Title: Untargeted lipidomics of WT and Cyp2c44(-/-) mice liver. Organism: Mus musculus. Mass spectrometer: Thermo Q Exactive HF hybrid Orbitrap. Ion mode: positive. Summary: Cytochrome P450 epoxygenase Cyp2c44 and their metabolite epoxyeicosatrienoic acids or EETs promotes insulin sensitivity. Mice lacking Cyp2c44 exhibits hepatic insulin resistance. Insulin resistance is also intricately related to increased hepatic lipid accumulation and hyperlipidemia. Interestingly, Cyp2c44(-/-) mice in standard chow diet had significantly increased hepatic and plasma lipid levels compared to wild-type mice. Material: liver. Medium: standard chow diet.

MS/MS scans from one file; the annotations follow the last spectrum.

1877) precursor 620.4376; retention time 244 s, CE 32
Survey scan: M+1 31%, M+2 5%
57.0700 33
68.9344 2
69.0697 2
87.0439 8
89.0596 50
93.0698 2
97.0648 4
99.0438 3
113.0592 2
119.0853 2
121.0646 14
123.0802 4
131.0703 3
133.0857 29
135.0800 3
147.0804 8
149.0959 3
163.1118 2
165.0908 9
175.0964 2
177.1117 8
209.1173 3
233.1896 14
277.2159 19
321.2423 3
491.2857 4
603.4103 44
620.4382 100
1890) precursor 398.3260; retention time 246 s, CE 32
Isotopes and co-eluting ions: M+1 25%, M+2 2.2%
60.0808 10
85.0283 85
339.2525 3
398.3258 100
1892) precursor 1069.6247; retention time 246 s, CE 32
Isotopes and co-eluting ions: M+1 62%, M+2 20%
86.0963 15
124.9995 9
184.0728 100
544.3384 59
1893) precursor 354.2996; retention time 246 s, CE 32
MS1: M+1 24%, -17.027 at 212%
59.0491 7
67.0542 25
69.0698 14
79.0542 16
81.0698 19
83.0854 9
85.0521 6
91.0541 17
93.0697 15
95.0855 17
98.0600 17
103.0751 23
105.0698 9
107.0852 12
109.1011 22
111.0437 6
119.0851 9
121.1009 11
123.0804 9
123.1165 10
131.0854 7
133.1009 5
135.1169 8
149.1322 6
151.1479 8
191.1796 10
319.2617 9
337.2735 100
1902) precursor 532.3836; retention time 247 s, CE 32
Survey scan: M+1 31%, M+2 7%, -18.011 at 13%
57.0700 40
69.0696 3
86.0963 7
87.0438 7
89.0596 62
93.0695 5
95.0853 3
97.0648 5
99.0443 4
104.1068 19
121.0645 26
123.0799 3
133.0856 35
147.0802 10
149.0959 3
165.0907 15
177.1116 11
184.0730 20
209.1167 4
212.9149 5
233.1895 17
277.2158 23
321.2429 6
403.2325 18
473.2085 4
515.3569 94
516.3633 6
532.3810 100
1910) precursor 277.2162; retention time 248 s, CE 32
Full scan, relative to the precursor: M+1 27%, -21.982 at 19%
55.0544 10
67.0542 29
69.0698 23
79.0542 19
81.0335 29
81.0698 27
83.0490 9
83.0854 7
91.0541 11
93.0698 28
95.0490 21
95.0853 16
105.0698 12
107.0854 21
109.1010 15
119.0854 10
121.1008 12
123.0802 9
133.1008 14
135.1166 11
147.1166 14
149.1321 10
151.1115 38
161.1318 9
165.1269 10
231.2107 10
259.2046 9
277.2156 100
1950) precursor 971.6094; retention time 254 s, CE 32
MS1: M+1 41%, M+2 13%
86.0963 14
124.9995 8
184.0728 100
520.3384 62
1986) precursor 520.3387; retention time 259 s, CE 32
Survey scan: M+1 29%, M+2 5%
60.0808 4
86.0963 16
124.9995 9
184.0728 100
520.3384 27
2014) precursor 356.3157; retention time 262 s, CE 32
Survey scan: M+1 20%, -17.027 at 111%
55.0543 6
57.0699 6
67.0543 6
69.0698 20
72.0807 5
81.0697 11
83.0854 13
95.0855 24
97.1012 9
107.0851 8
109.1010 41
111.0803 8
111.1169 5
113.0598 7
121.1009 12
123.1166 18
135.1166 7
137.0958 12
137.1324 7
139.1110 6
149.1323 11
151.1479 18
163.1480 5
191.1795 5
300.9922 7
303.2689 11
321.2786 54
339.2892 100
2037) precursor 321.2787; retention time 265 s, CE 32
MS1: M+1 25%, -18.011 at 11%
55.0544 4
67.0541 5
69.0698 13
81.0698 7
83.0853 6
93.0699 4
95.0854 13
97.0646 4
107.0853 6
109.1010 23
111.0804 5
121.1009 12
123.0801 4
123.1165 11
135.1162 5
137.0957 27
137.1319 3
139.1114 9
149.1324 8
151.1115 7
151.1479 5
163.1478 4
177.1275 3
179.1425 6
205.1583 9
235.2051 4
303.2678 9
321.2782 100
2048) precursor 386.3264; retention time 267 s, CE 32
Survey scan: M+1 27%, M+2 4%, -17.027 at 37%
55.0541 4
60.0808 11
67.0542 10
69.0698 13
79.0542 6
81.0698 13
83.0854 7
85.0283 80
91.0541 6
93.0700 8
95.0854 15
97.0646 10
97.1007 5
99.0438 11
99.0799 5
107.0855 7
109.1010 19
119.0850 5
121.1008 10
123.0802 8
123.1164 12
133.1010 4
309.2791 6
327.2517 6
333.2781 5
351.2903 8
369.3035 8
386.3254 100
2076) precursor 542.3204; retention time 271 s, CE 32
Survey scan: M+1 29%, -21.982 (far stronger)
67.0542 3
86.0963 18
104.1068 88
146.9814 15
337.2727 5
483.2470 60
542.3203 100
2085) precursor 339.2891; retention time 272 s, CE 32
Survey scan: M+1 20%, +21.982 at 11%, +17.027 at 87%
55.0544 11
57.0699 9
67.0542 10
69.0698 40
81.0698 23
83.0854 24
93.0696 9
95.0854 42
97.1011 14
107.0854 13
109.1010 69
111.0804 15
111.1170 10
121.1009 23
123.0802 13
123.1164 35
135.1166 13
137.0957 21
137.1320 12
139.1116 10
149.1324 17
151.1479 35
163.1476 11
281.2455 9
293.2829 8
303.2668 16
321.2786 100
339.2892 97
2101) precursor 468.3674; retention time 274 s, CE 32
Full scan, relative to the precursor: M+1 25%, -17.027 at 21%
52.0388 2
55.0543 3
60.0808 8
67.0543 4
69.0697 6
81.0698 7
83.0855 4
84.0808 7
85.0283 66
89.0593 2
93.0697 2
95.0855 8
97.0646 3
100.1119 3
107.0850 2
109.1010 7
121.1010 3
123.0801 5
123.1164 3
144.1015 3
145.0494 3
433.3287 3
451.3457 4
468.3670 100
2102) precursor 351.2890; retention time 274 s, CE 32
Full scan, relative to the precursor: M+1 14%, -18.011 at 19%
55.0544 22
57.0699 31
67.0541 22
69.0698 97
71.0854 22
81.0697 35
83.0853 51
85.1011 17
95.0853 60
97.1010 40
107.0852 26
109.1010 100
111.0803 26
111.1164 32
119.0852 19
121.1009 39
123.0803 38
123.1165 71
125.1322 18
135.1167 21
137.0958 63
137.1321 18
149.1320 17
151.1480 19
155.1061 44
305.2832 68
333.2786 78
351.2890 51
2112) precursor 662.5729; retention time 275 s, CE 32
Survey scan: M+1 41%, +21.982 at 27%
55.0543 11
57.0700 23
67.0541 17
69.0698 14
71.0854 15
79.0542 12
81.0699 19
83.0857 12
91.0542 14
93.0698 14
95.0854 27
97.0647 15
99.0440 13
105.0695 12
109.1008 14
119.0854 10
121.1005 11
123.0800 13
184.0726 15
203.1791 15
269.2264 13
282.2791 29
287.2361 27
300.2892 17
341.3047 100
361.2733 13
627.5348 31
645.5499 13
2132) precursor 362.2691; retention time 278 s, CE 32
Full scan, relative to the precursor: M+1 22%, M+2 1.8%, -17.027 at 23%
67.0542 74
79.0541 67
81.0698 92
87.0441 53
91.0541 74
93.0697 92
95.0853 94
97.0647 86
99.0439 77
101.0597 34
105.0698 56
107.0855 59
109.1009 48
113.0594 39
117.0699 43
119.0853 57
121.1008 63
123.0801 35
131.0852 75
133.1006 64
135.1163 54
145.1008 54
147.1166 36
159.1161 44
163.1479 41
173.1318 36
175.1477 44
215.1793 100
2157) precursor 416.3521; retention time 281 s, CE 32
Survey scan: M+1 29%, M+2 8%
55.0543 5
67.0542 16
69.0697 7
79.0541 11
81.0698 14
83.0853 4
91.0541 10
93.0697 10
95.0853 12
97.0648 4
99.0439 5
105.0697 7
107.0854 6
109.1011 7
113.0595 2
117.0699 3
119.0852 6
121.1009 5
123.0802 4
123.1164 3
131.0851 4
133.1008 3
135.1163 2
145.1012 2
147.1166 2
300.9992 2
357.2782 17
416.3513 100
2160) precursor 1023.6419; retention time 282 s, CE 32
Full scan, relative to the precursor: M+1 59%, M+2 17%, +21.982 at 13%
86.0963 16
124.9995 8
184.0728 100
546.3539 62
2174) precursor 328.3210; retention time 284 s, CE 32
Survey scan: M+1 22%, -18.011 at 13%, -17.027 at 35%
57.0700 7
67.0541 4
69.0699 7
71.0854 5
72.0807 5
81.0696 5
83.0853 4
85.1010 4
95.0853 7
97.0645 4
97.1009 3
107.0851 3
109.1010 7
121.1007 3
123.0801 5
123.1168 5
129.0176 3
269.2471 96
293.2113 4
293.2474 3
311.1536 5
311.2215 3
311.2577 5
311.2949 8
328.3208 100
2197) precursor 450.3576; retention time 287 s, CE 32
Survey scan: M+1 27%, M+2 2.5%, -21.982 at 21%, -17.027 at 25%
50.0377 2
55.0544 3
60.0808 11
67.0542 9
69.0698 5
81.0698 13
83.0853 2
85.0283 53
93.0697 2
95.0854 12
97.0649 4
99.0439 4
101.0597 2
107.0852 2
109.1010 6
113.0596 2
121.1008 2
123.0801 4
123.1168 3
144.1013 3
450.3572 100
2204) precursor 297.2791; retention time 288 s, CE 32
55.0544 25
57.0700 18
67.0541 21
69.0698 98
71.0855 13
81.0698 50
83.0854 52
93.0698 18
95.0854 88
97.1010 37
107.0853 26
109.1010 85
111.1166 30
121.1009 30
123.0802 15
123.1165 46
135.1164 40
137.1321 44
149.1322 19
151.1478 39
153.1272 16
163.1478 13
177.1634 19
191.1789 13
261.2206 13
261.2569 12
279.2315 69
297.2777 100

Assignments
1877 (620.4376): Level 3: related to the [M+NH4]+ ion of Nonoxynol-9, CCCCCCCCCc1ccc(OCCOCCOCCOCCOCCOCCOCCOCCOCCO)cc1, with -CH2 (-14.0157 Da). Formula C32H58O10, [M+NH4]+. Probably one CH2 fewer (demethylated form or lower homolog); the site is not known. The link is tentative.
1890 (398.3260): Ion formula C23H44NO4+; adduct and structure open.
1892 (1069.6247): Not annotated.
1893 (354.2996): Ion formula C21H40NO3+; adduct and structure open.
1902 (532.3836): Ion formula C28H54NO8+; adduct and structure open. Likely class: Benzene and substituted derivatives. Confidence 0.99.
1910 (277.2162): Ion formula C18H29O2+; adduct and structure open. Possibly formed in the source.
1950 (971.6094): Unknown.
1986 (520.3387): Ion formula C26H51NO7P+; adduct and structure open. Likely class: Glycerophospholipids. Confidence 1.00.
2014 (356.3157): Likely formula C21H38O3 ([M+NH4]+, ion C21H42NO3+). Confidence 0.92.
2037 (321.2787): Ion formula C21H37O2+; adduct and structure open.
2048 (386.3264): Fragments are those of a acylcarnitine. Mass fits CAR 15:0, C22H43NO4, as [M+H]+.
2076 (542.3204): Likely formula C26H50NO7P ([M+Na]+, ion C26H50NNaO7P+). Confidence 0.99.
2085 (339.2891): Level 3: related to FA 18:1, with +C3H4O (+56.0262 Da). Formula C21H38O3, [M+H]+. The scaffold is a hypothesis.
2101 (468.3674): CAR 20:2;O, C27H49NO5, [M+H]+; acylcarnitine by its class-specific fragments.
2102 (351.2890): Ion formula C22H39O3+; adduct and structure open. Confidence 0.97.
2112 (662.5729): Ion formula C41H76NO5+; adduct and structure open. Confidence 1.00.
2132 (362.2691): Ion formula C22H36NO3+; adduct and structure open. Confidence 0.99.
2157 (416.3521): Likely formula C27H46NO2 ([M]+, ion C27H46NO2+).
2160 (1023.6419): No confident match or formula.
2174 (328.3210): Best ion formula, uncertain: C20H42NO2+.
2197 (450.3576): Level 3: CAR 20:3 | C27H47NO4 | [M+H]+.
2204 (297.2791): Ion formula C19H37O2+; adduct and structure open. Confidence 1.00.
